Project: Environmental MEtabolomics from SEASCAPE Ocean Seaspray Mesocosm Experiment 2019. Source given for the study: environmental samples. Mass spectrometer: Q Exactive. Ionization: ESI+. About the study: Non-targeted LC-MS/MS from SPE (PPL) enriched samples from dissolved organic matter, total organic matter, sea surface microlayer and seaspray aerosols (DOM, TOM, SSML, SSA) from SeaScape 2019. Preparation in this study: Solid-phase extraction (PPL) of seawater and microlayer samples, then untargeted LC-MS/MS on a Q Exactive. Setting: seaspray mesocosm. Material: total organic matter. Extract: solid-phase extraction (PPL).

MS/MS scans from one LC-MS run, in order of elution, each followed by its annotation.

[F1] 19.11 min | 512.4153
strong (> 20 %): 89.0595 [C4H9O2+] / 133.0858 [C6H13O3+]
medium (5–20 %): 107.0700 [C4H11O3+] / 177.1122 [C8H17O4+]
weak (≤ 5 %): 130.0863
Interpretation: Ion C26H58NO8+, likely [M+NH4]+ of C26H54O8; structure open.
Structure candidates for C26H54O8 [M+NH4]+, most likely first: Dodecylheptaglycol, CCCCCCCCCCCCOCCOCCOCCOCCOCCOCCOCCO 0.32; CCCCCCCCCCC(C)OCCOCCOCCOCCOCCOCCOCCO (in silico) 0.04; not listed 0.64

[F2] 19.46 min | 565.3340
strong (> 20 %): 565.3347 [C29H50NaO9+ precursor]
medium (5–20 %): 479.2250 [C23H36NaO9+ loss of C6H14] / 507.3289 [C27H48NaO7+ loss of C2H2O2]
weak (≤ 5 %): 56.0492 / 102.0515 / 102.0583 / 141.0195 / 185.0422 [C6H10NaO5+] / 199.0973 [C10H15O4+] / 213.0732 [C8H14NaO5+] / 227.1273 [C12H19O4+] / 229.0682 [C8H14NaO6+] / 271.1508 [C12H24NaO5+] / 287.1476 / 301.1255 [C12H22NaO7+] / 345.1527 [C14H26NaO8+] / 439.1939 [C20H32NaO9+] / 480.2285 / 508.3325
Interpretation: Ion C29H50NaO9+, likely [M+Na]+ of C29H50O9; structure open.
Structure candidates for C29H50O9 [M+Na]+, most likely first: CCCCCCC(C)(C)c1ccc(OCCOCCOCCOCCOCCOCCOCC(=O)O)cc1 (in silico) 0.09; CCC(C)CCC(CC)c1ccc(OCCOCCOCCOCCOCCOCCOCC(=O)O)cc1 0.05; not listed 0.86

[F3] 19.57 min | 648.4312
strong (> 20 %): 117.0545 [C5H9O3+] / 233.1898 [C16H25O+]
medium (5–20 %): 57.0693 [C4H9+] / 59.0488 [C3H7O+] / 87.0441 [C4H7O2+] / 121.0644 [C8H9O+] / 147.0802 [C10H11O+] / 161.0799 [C7H13O4+] / 165.0913 [C10H13O2+] / 277.2163 [C18H29O2+] / 338.1680
Interpretation: Ion C33H62NO11+, likely [M+NH4]+ of C33H58O11; structure open.
Structure candidates for C33H58O11 [M+NH4]+, most likely first: COC(=O)COCCOCCOCCOCCOCCOCCOCCOCCOc1ccc(C(C)(C)CC(C)(C)C)cc1 (in silico) 0.19; CCCCCCCCc1ccc(OCCOCCOCCOCCOCCOCCOCCOCCOCC(=O)OC)cc1 0.04; not listed 0.77

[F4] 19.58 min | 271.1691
strong (> 20 %): 149.0597 [C9H9O2+] / 271.1694 [C18H23O2+ precursor]
medium (5–20 %): 149.0959 [C10H13O+] / 173.0962 [C12H13O+ loss of C6H10O] / 215.1066 [C14H15O2+ loss of C4H8] / 229.1586 [C16H21O+ loss of C2H2O]
weak (≤ 5 %): 109.0647 [C7H9O+] / 121.0648 [C8H9O+] / 121.1011 [C9H13+] / 159.1168 [C12H15+] / 171.1169 [C13H15+] / 177.0910 [C11H13O2+ loss of C7H10] / 187.1117 [C13H15O+ loss of C5H8O] / 189.1274 [C13H17O+ loss of C5H6O] / 213.1274 [C15H17O+ loss of C3H6O]
Interpretation: The ion is C18H23O2+.

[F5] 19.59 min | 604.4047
strong (> 20 %): 117.0545 [C5H9O3+] / 233.1899 [C16H25O+]
medium (5–20 %): 59.0489 [C3H7O+] / 87.0438 [C4H7O2+] / 121.0647 [C8H9O+] / 147.0805 [C10H11O+] / 161.0809 [C7H13O4+] / 165.0910 [C10H13O2+] / 277.2161 [C18H29O2+]
weak (≤ 5 %): 57.0697 [C4H9+]
Interpretation: Ion C31H58NO10+, likely [M+NH4]+ of C31H54O10; structure open.
Structure candidates for C31H54O10 [M+NH4]+, most likely first: COC(=O)COCCOCCOCCOCCOCCOCCOCCOc1ccc(C(C)(C)CC(C)(C)C)cc1 (in silico) 0.17; CCCCCCCCc1ccc(OCCOCCOCCOCCOCCOCCOCCOCC(=O)OC)cc1 0.10; not listed 0.73

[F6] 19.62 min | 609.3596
strong (> 20 %): 133.1004 [C10H13+] / 155.0322 [C5H8NaO4+] / 155.0671 [C6H12NaO3+] / 183.0627 [C7H12NaO4+] / 199.0569 [C7H12NaO5+] / 199.0937 [C8H16NaO4+] / 216.0957 / 227.0883 [C9H16NaO5+] / 243.0833 [C9H16NaO6+] / 271.1150 [C11H20NaO6+] / 359.1709 [C17H27O8+] / 375.1655 [C17H27O9+] / 497.2451 / 549.2641
Interpretation: Ion C31H54NaO10+, likely [M+Na]+ of C31H54O10; structure open.
Structure candidates for C31H54O10 [M+Na]+, most likely first: CCCCCCCCc1ccc(OCCOCCOCCOCCOCCOCCOCCOCC(=O)OC)cc1 0.16; COC(=O)COCCOCCOCCOCCOCCOCCOCCOc1ccc(C(C)(C)CC(C)(C)C)cc1 (in silico) 0.07; not listed 0.77

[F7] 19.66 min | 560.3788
strong (> 20 %): 117.0546 [C5H9O3+] / 233.1902 [C16H25O+]
medium (5–20 %): 57.0697 [C4H9+] / 59.0490 [C3H7O+] / 87.0439 [C4H7O2+] / 121.0647 [C8H9O+] / 147.0805 [C10H11O+] / 161.0807 [C7H13O4+] / 165.0910 [C10H13O2+] / 277.2164 [C18H29O2+]
Interpretation: Ion C29H54NO9+, likely [M+NH4]+ of C29H50O9; structure open. Class: Benzene and substituted derivatives.
Structure candidates for C29H50O9 [M+NH4]+, most likely first: COC(=O)COCCOCCOCCOCCOCCOCCOc1ccc(C(C)(C)CC(C)(C)C)cc1 (in silico) 0.22; CCCCCCCCc1ccc(OCCOCCOCCOCCOCCOCCOCC(=O)OC)cc1 0.04; not listed 0.74

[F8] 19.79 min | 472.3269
strong (> 20 %): 117.0546 [C5H9O3+] / 233.1900 [C16H25O+]
medium (5–20 %): 121.0645 [C8H9O+] / 165.0903 [C10H13O2+] / 277.2177
Interpretation: Ion C25H46NO7+, likely [M+NH4]+ of C25H42O7; structure open.
Structure candidates for C25H42O7 [M+NH4]+, most likely first: CCCCCCCCc1ccc(OCCOCCOCCOCCOCC(=O)OC)cc1 0.13; not listed 0.87
